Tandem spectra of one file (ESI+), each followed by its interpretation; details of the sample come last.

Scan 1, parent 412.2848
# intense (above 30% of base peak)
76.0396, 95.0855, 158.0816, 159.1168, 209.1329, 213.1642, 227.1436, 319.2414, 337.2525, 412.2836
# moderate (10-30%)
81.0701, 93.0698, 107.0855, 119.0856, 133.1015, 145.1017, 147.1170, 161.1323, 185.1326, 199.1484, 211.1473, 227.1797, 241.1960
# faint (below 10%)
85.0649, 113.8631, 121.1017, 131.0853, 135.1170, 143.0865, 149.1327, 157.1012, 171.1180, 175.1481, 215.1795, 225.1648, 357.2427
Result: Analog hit: glycodeoxycholic acid | CC(CCC(=O)NCC(=O)O)C1CCC2C3CCC4CC(O)CCC4(C)C3CC(O)C12C | [M+H-2H2O]+ | delta -2.0157 | -H2. Ion formula C26H38NO3+. The scaffold is a hypothesis. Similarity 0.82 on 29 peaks. Retention time: 270 s.
Peaks:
- 412.2836 C26H38NO3+ precursor
- 337.2525 C24H33O+ (C2H5NO2 lost)
- 319.2414 C24H31+ (C2H7NO3 lost)
- 241.1960 C18H25+
- 227.1797 C17H23+
- 227.1436 C16H19O+
- 225.1648 C17H21+
- 215.1795 C16H23+
- 213.1642 C16H21+
- 211.1473 C16H19+
- 209.1329 C16H17+
- 199.1484 C15H19+
- 185.1326 C14H17+
- 175.1481 C13H19+
- 161.1323 C12H17+
- 159.1168 C12H15+
- 158.0816 C7H12NO3+
- 157.1012 C12H13+
- 149.1327 C11H17+
- 147.1170 C11H15+
- 145.1017 C11H13+
- 143.0865 C11H11+
- 135.1170 C10H15+
- 133.1015 C10H13+
- 131.0853 C10H11+
- 121.1017 C9H13+
- 119.0856 C9H11+
- 107.0855 C8H11+
- 95.0855 C7H11+
- 93.0698 C7H9+
- 81.0701 C6H9+
- 76.0396 C2H6NO2+

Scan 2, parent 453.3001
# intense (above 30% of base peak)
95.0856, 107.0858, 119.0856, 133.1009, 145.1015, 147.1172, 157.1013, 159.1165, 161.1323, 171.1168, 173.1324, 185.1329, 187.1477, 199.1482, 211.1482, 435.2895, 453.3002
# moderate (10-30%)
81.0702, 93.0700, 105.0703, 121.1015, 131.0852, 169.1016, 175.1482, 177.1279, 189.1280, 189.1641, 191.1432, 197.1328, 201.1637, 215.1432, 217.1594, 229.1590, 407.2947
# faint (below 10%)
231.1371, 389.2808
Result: The ion is C29H41O4+. (p = 1.00). Retention time: 273 s.
Peaks:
- 453.3002 C29H41O4+ precursor
- 435.2895 C29H39O3+ (H2O lost)
- 407.2947 C28H39O2+ (CH2O2 lost)
- 231.1371 C15H19O2+
- 229.1590 C16H21O+
- 217.1594 C15H21O+
- 215.1432 C15H19O+
- 211.1482 C16H19+
- 201.1637 C15H21+
- 199.1482 C15H19+
- 197.1328 C15H17+
- 191.1432 C13H19O+
- 189.1641 C14H21+
- 189.1280 C13H17O+
- 187.1477 C14H19+
- 185.1329 C14H17+
- 177.1279 C12H17O+
- 175.1482 C13H19+
- 173.1324 C13H17+
- 171.1168 C13H15+
- 169.1016 C13H13+
- 161.1323 C12H17+
- 159.1165 C12H15+
- 157.1013 C12H13+
- 147.1172 C11H15+
- 145.1015 C11H13+
- 133.1009 C10H13+
- 131.0852 C10H11+
- 121.1015 C9H13+
- 119.0856 C9H11+
- 107.0858 C8H11+
- 105.0703 C8H9+
- 95.0856 C7H11+
- 93.0700 C7H9+
- 81.0702 C6H9+

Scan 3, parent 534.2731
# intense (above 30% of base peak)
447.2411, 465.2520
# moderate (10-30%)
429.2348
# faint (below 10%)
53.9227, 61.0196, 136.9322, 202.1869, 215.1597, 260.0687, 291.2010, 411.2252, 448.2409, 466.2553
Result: Not annotated. Retention time: 281 s.

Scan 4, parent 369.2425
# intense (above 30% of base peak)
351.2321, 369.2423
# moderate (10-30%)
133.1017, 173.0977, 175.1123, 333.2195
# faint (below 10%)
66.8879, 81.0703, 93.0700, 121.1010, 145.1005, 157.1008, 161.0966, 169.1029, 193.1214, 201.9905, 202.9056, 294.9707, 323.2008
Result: The ion is C24H33O3+. (p = 0.93). Retention time: 289 s.
Peaks:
- 369.2423 C24H33O3+ precursor
- 351.2321 C24H31O2+ (H2O lost)
- 323.2008 C22H27O2+ (C2H6O lost)
- 193.1214 C12H17O2+
- 175.1123 C12H15O+
- 161.0966 C11H13O+
- 157.1008 C12H13+
- 145.1005 C11H13+
- 133.1017 C10H13+
- 121.1010 C9H13+
- 93.0700 C7H9+
- 81.0703 C6H9+
Candidates, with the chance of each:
- 3-Oxochola-1,4,6-trien-24-oic acid, CC(CCC(=O)O)C1CCC2C3C=CC4=CC(=O)C=CC4(C)C3CCC12C as [M+H]+: 0.13
- CC(C=CC(=O)O)C1CCC2C3C=CC4=CC(=O)CCC4(C)C3CCC12C as [M+H]+: 0.09
- CC12CCC(O)C=C1C1CC1C1C2CCC2(C)C1C1CC1C21CCC(=O)O1 as [M+H]+: 0.07
- 12alpha-hydroxy-3-oxochola-4,6-dien-24-oate, CC(CCC(=O)O)C1CCC2C3C=CC4=CC(=O)CCC4(C)C3CC(O)C12C as [M+H-H2O]+: 0.05
- none of these: 0.66

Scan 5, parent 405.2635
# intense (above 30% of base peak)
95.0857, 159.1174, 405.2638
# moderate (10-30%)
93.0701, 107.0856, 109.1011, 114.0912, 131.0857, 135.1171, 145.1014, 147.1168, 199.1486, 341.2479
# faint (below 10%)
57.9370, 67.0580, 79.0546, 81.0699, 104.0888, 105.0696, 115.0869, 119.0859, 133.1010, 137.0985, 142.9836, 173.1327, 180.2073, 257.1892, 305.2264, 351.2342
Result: The ion is C24H37O5+. Class: Steroids and steroid derivatives. (p = 0.96). Retention time: 291 s.
Peaks:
- 405.2638 C24H37O5+ precursor
- 341.2479 C23H33O2+ (CH2O2 + H2O lost)
- 305.2264 C23H29+
- 257.1892 C18H25O+
- 199.1486 C15H19+
- 173.1327 C13H17+
- 159.1174 C12H15+
- 147.1168 C11H15+
- 145.1014 C11H13+
- 135.1171 C10H15+
- 133.1010 C10H13+
- 131.0857 C10H11+
- 119.0859 C9H11+
- 109.1011 C8H13+
- 107.0856 C8H11+
- 105.0696 C8H9+
- 95.0857 C7H11+
- 93.0701 C7H9+
- 81.0699 C6H9+
- 79.0546 C6H7+

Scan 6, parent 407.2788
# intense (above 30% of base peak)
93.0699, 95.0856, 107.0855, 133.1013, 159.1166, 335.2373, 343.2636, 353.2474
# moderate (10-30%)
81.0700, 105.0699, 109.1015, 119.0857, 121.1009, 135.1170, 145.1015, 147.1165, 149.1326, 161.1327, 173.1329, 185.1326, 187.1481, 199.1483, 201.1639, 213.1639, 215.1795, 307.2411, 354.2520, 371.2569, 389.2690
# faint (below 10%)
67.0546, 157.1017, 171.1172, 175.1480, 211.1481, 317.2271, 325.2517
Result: C24H39O5+; most likely C24H38O5 as [M+H]+. No structure assigned. Class: Steroids and steroid derivatives. (p = 0.95). Retention time: 301 s.
Peaks:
- 389.2690 C24H37O4+ (H2O lost)
- 353.2474 C24H33O2+ (3 H2O lost)
- 343.2636 C23H35O2+ (CH2O2 + H2O lost)
- 335.2373 C24H31O+ (H8O4 lost)
- 325.2517 C23H33O+ (CH6O4 lost)
- 317.2271 C24H29+ (H10O5 lost)
- 215.1795 C16H23+
- 213.1639 C16H21+
- 211.1481 C16H19+
- 201.1639 C15H21+
- 199.1483 C15H19+
- 187.1481 C14H19+
- 185.1326 C14H17+
- 175.1480 C13H19+
- 173.1329 C13H17+
- 171.1172 C13H15+
- 161.1327 C12H17+
- 159.1166 C12H15+
- 157.1017 C12H13+
- 149.1326 C11H17+
- 147.1165 C11H15+
- 145.1015 C11H13+
- 135.1170 C10H15+
- 133.1013 C10H13+
- 121.1009 C9H13+
- 119.0857 C9H11+
- 109.1015 C8H13+
- 107.0855 C8H11+
- 105.0699 C8H9+
- 95.0856 C7H11+
- 93.0699 C7H9+
- 81.0700 C6H9+
- 67.0546 C5H7+
Candidates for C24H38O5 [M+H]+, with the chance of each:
- CC(CCC(=O)O)C1CCC2C3C(=O)C(O)C4CC(O)CCC4(C)C3CCC12C: 0.14
- 3alpha,12beta-Dihydroxy-11-oxo-5beta-cholan-24-oic Acid, CC(CCC(=O)O)C1CCC2C3CCC4CC(O)CCC4(C)C3C(=O)C(O)C12C: 0.06
- 7-Ketodeoxycholic acid, CC(CCC(=O)O)C1CCC2C3C(=O)CC4CC(O)CCC4(C)C3CC(O)C12C: 0.04
- CC(CCC(=O)O)C1CCC2C3CCC4CC(O)CCC4(C)C3CC(=O)OC12C: 0.04
- none of these: 0.72

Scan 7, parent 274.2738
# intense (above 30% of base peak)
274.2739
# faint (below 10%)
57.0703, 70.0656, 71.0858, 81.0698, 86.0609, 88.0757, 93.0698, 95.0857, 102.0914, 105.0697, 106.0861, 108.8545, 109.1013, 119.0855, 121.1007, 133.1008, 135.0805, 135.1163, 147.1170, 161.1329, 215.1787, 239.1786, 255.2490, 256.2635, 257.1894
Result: The ion is C16H36NO2+. (p = 1.00). Retention time: 313 s.
Peaks:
- 274.2739 C16H36NO2+ precursor
- 256.2635 C16H34NO+ (H2O lost)
- 135.1163 C10H15+
- 121.1007 C9H13+
- 109.1013 C8H13+
- 95.0857 C7H11+
- 93.0698 C7H9+
- 81.0698 C6H9+
- 71.0858 C5H11+
- 57.0703 C4H9+

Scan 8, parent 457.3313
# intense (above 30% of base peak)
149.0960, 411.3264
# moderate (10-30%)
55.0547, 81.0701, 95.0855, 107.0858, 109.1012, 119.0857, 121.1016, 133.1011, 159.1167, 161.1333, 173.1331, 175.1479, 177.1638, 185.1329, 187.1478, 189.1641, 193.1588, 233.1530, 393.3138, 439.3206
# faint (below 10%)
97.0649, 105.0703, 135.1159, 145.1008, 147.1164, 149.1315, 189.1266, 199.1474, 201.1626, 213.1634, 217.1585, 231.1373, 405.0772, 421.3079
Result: C29H45O4+; most likely C29H44O4 as [M+H]+. No structure assigned. (p = 0.86). Retention time: 373 s.
Peaks:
- 439.3206 C29H43O3+ (H2O lost)
- 411.3264 C28H43O2+ (CH2O2 lost)
- 233.1530 C15H21O2+
- 231.1373 C15H19O2+
- 217.1585 C15H21O+
- 213.1634 C16H21+
- 199.1474 C15H19+
- 193.1588 C13H21O+
- 189.1641 C14H21+
- 189.1266 C13H17O+
- 187.1478 C14H19+
- 185.1329 C14H17+
- 177.1638 C13H21+
- 175.1479 C13H19+
- 173.1331 C13H17+
- 161.1333 C12H17+
- 159.1167 C12H15+
- 149.0960 C10H13O+
- 147.1164 C11H15+
- 145.1008 C11H13+
- 135.1159 C10H15+
- 133.1011 C10H13+
- 121.1016 C9H13+
- 119.0857 C9H11+
- 109.1012 C8H13+
- 107.0858 C8H11+
- 105.0703 C8H9+
- 97.0649 C6H9O+
- 95.0855 C7H11+
- 81.0701 C6H9+
- 55.0547 C4H7+
Candidates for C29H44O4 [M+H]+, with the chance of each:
- 30-Norhederagenin, C=C1CCC2(C(=O)O)CCC3(C)C(=CCC4C5(C)CCC(O)C(C)(CO)C5CCC43C)C2C1: 0.11
- CC(C)=CCCC1=C2C(CC3(C)C2CC(O)C2C4(C)CCC(O)C(C)C4CCC23C)OC1=O: 0.04
- none of these: 0.85

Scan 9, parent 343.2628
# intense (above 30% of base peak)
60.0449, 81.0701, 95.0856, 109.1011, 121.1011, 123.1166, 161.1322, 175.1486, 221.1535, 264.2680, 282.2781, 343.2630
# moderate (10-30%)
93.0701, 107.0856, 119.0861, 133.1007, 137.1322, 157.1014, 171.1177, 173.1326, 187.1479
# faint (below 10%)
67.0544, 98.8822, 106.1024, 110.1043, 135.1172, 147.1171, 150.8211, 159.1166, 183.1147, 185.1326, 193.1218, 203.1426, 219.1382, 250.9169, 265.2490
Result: The ion is C23H35O2+. (p = 0.98). Retention time: 381 s.
Peaks:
- 343.2630 C23H35O2+ precursor
- 221.1535 C14H21O2+
- 219.1382 C14H19O2+
- 203.1426 C14H19O+
- 193.1218 C12H17O2+
- 187.1479 C14H19+
- 185.1326 C14H17+
- 175.1486 C13H19+
- 173.1326 C13H17+
- 171.1177 C13H15+
- 161.1322 C12H17+
- 159.1166 C12H15+
- 157.1014 C12H13+
- 147.1171 C11H15+
- 137.1322 C10H17+
- 135.1172 C10H15+
- 133.1007 C10H13+
- 123.1166 C9H15+
- 121.1011 C9H13+
- 119.0861 C9H11+
- 109.1011 C8H13+
- 107.0856 C8H11+
- 95.0856 C7H11+
- 93.0701 C7H9+
- 81.0701 C6H9+
- 67.0544 C5H7+

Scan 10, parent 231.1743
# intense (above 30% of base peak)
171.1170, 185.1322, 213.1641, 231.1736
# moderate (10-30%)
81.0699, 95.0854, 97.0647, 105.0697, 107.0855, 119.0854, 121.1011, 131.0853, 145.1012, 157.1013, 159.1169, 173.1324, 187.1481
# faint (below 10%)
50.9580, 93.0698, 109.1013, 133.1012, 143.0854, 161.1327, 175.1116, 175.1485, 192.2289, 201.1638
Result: The ion is C16H23O+. (p = 1.00). Retention time: 383 s.
Peaks:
- 231.1736 C16H23O+ precursor
- 213.1641 C16H21+ (H2O lost)
- 201.1638 C15H21+ (CH2O lost)
- 187.1481 C14H19+ (C2H4O lost)
- 185.1322 C14H17+ (C2H6O lost)
- 175.1485 C13H19+ (C3H4O lost)
- 175.1116 C12H15O+ (C4H8 lost)
- 173.1324 C13H17+ (C3H6O lost)
- 171.1170 C13H15+ (C3H8O lost)
- 161.1327 C12H17+ (C4H6O lost)
- 159.1169 C12H15+ (C4H8O lost)
- 157.1013 C12H13+ (C4H10O lost)
- 145.1012 C11H13+ (C5H10O lost)
- 143.0854 C11H11+ (C5H12O lost)
- 133.1012 C10H13+ (C6H10O lost)
- 131.0853 C10H11+
- 121.1011 C9H13+
- 119.0854 C9H11+
- 109.1013 C8H13+
- 107.0855 C8H11+
- 105.0697 C8H9+
- 97.0647 C6H9O+
- 95.0854 C7H11+
- 93.0698 C7H9+
- 81.0699 C6H9+

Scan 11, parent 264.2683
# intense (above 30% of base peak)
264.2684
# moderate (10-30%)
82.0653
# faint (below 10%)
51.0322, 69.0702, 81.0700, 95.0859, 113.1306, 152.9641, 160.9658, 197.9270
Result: The ion is C18H34N+. (p = 0.94). Retention time: 410 s.
Peaks:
- 264.2684 C18H34N+ precursor
- 95.0859 C7H11+
- 82.0653 C5H8N+
- 81.0700 C6H9+
- 69.0702 C5H9+

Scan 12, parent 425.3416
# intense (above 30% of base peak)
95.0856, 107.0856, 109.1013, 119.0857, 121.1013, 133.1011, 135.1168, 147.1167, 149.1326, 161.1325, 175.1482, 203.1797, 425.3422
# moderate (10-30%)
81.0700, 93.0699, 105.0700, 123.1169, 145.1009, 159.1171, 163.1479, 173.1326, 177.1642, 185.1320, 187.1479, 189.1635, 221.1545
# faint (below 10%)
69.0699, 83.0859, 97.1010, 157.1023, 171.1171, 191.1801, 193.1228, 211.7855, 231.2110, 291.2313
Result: The ion is C29H45O2+. (p = 1.00). Retention time: 420 s.
Peaks:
- 425.3422 C29H45O2+ precursor
- 291.2313 C19H31O2+
- 231.2110 C17H27+
- 221.1545 C14H21O2+
- 203.1797 C15H23+
- 193.1228 C12H17O2+
- 191.1801 C14H23+
- 189.1635 C14H21+
- 187.1479 C14H19+
- 185.1320 C14H17+
- 177.1642 C13H21+
- 175.1482 C13H19+
- 173.1326 C13H17+
- 171.1171 C13H15+
- 163.1479 C12H19+
- 161.1325 C12H17+
- 159.1171 C12H15+
- 149.1326 C11H17+
- 147.1167 C11H15+
- 145.1009 C11H13+
- 135.1168 C10H15+
- 133.1011 C10H13+
- 123.1169 C9H15+
- 121.1013 C9H13+
- 119.0857 C9H11+
- 109.1013 C8H13+
- 107.0856 C8H11+
- 105.0700 C8H9+
- 97.1010 C7H13+
- 95.0856 C7H11+
- 93.0699 C7H9+
- 83.0859 C6H11+
- 81.0700 C6H9+
- 69.0699 C5H9+

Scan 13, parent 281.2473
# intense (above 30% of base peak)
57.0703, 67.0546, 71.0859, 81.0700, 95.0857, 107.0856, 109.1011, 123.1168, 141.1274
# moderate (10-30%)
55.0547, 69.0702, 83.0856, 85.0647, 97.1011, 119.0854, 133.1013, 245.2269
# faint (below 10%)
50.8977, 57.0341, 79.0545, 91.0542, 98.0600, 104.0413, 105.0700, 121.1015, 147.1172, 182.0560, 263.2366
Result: The ion is C18H33O2+. Class: Fatty Acyls. (p = 1.00). Retention time: 429 s.
Peaks:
- 263.2366 C18H31O+ (H2O lost)
- 245.2269 C18H29+ (2 H2O lost)
- 147.1172 C11H15+
- 141.1274 C9H17O+
- 133.1013 C10H13+
- 123.1168 C9H15+
- 121.1015 C9H13+
- 119.0854 C9H11+
- 109.1011 C8H13+
- 107.0856 C8H11+
- 105.0700 C8H9+
- 97.1011 C7H13+
- 95.0857 C7H11+
- 91.0542 C7H7+
- 85.0647 C5H9O+
- 83.0856 C6H11+
- 81.0700 C6H9+
- 79.0545 C6H7+
- 71.0859 C5H11+
- 69.0702 C5H9+
- 67.0546 C5H7+
- 57.0703 C4H9+
- 57.0341 C3H5O+
- 55.0547 C4H7+

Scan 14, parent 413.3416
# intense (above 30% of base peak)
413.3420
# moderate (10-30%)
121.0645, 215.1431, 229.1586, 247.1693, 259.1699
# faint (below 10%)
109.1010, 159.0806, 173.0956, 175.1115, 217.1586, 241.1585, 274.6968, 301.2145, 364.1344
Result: The ion is C28H45O2+. (p = 0.97). Retention time: 466 s.
Peaks:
- 413.3420 C28H45O2+ precursor
- 259.1699 C17H23O2+
- 247.1693 C16H23O2+
- 241.1585 C17H21O+
- 229.1586 C16H21O+
- 217.1586 C15H21O+
- 215.1431 C15H19O+
- 175.1115 C12H15O+
- 173.0956 C12H13O+
- 159.0806 C11H11O+
- 121.0645 C8H9O+
- 109.1010 C8H13+

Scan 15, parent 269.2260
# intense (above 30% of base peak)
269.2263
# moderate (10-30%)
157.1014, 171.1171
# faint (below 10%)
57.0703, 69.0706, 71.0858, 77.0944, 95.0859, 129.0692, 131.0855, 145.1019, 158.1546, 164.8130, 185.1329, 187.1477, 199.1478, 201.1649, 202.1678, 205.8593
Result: The ion is C20H29+. (p = 0.99). Retention time: 469 s.
Peaks:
- 269.2263 C20H29+ precursor
- 199.1478 C15H19+ (C5H10 lost)
- 187.1477 C14H19+ (C6H10 lost)
- 185.1329 C14H17+ (C6H12 lost)
- 171.1171 C13H15+ (C7H14 lost)
- 157.1014 C12H13+
- 145.1019 C11H13+
- 131.0855 C10H11+
- 129.0692 C10H9+
- 95.0859 C7H11+
- 71.0858 C5H11+
- 69.0706 C5H9+
- 57.0703 C4H9+

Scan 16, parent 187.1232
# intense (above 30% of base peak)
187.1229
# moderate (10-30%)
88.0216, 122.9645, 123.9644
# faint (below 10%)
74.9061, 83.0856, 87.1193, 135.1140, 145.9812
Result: Not annotated. Retention time: 494 s.

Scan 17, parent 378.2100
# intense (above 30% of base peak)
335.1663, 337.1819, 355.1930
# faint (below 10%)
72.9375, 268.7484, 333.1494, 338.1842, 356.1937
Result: No annotation. Retention time: 500 s.

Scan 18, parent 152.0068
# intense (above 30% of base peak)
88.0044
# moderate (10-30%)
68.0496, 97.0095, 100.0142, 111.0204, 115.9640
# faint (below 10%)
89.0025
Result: Not annotated. Retention time: 611 s.

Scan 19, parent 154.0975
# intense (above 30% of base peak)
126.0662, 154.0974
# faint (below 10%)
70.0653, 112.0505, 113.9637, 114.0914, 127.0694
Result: The ion is C7H12N3O+. (p = 1.00). Retention time: 702 s.
Peaks:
- 154.0974 C7H12N3O+ precursor
- 126.0662 C5H8N3O+ (C2H4 lost)
- 114.0914 C6H12NO+ (CN2 lost)
- 112.0505 C4H6N3O+ (C3H6 lost)

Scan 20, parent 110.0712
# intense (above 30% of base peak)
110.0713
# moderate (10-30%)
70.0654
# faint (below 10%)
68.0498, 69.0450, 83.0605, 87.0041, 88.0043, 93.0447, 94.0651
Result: The ion is C5H8N3+. (p = 1.00). Retention time: 708 s.
Peaks:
- 110.0713 C5H8N3+ precursor
- 93.0447 C5H5N2+ (NH3 lost)
- 83.0605 C4H7N2+ (HCN lost)
- 70.0654 C4H8N+ (CN2 lost)
- 69.0450 C3H5N2+ (C2H3N lost)
- 68.0498 C4H6N+ (CH2N2 lost)

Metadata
Species: Rattus
Instrument: Q Exactive
Preparation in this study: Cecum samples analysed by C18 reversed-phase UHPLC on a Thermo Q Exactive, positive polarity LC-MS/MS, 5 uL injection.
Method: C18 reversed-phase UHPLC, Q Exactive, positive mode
Material: cecum
Dataset: SEED - Rat Cecum
